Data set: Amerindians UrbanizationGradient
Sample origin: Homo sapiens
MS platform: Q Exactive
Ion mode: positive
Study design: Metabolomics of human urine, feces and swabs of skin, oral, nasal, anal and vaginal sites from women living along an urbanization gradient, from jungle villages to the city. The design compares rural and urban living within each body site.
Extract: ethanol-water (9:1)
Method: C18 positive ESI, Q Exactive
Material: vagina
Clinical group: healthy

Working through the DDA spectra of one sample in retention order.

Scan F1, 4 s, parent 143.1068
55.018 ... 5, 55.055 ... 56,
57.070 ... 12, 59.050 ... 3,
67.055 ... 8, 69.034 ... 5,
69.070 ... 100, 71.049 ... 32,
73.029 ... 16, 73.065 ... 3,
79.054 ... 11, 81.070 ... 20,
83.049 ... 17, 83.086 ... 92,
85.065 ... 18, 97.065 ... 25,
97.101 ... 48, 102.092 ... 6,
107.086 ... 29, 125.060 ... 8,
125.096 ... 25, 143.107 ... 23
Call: Level 3: related to the [M+H]+ ion of Allyl hexanoate, C=CCOC(=O)CCCCC, with -CH2 (-14.0157 Da). So [M+H]+ of C8H14O2. Most simply one CH2 fewer (demethylated form or lower homolog), position undetermined. Treat the relationship as a lead only.
Peaks:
m/z 143.107 C8H15O2+ precursor
m/z 125.096 C8H13O+ (loss of H2O)
m/z 107.086 C8H11+ (loss of 2 H2O)
m/z 97.101 C7H13+ (loss of CH2O2)
m/z 97.065 C6H9O+ (loss of C2H6O)
m/z 85.065 C5H9O+ (loss of C3H6O)
m/z 83.086 C6H11+ (loss of C2H4O2)
m/z 83.049 C5H7O+ (loss of C3H8O)
m/z 81.070 C6H9+ (loss of C2H6O2)
m/z 79.054 C6H7+ (loss of C2H8O2)
m/z 73.065 C4H9O+ (loss of C4H6O)
m/z 73.029 C3H5O2+ (loss of C5H10)
m/z 71.049 C4H7O+ (loss of C4H8O)
m/z 69.070 C5H9+ (loss of C3H6O2)
m/z 69.034 C4H5O+ (loss of C4H10O)
m/z 67.055 C5H7+ (loss of C3H8O2)
m/z 59.050 C3H7O+ (loss of C5H8O)
m/z 57.070 C4H9+ (loss of C4H6O2)
m/z 55.055 C4H7+ (loss of C4H8O2)
m/z 55.018 C3H3O+ (loss of C5H12O)

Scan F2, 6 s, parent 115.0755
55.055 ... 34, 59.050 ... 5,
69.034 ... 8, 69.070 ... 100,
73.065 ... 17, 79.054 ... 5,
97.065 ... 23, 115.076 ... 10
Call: C6H11O2+; most likely C6H10O2 as [M+H]+. No structure assigned. Likely class: Lactones.
Peaks:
m/z 115.076 C6H11O2+ precursor
m/z 97.065 C6H9O+ (loss of H2O)
m/z 79.054 C6H7+ (loss of 2 H2O)
m/z 73.065 C4H9O+ (loss of C2H2O)
m/z 69.070 C5H9+ (loss of CH2O2)
m/z 69.034 C4H5O+ (loss of C2H6O)
m/z 59.050 C3H7O+ (loss of C3H4O)
m/z 55.055 C4H7+ (loss of C2H4O2)

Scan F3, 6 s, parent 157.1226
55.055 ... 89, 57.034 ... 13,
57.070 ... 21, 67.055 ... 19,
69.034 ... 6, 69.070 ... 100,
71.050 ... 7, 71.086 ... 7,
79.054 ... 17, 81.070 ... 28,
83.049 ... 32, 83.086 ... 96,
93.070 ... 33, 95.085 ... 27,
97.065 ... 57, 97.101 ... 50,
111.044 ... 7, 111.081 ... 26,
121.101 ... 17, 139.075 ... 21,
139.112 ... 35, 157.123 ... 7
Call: C9H17O2+; most likely C9H16O2 as [M+H]+. No structure assigned.
Chance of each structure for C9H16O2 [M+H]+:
Hept-trans-2-en-1-yl acetate, CCCCC=CCOC(C)=O, p=7%
hex-2-en-1-yl propanoate, CCCC=CCOC(=O)CC, p=6%
Delta-nonalactone, CCCCC1CCCC(=O)O1, p=4%
Allyl hexanoate, C=CCOC(=O)CCCCC, p=3%
none of these, p=80%
Peaks:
m/z 157.123 C9H17O2+ precursor
m/z 139.112 C9H15O+ (loss of H2O)
m/z 111.081 C7H11O+ (loss of C2H6O)
m/z 97.101 C7H13+ (loss of C2H4O2)
m/z 97.065 C6H9O+ (loss of C3H8O)
m/z 95.085 C7H11+ (loss of C2H6O2)
m/z 93.070 C7H9+ (loss of C2H8O2)
m/z 83.086 C6H11+ (loss of C3H6O2)
m/z 83.049 C5H7O+ (loss of C4H10O)
m/z 81.070 C6H9+ (loss of C3H8O2)
m/z 79.054 C6H7+ (loss of C3H10O2)
m/z 71.086 C5H11+ (loss of C4H6O2)
m/z 71.050 C4H7O+ (loss of C5H10O)
m/z 69.070 C5H9+ (loss of C4H8O2)
m/z 69.034 C4H5O+ (loss of C5H12O)
m/z 67.055 C5H7+ (loss of C4H10O2)
m/z 57.070 C4H9+
m/z 57.034 C3H5O+
m/z 55.055 C4H7+
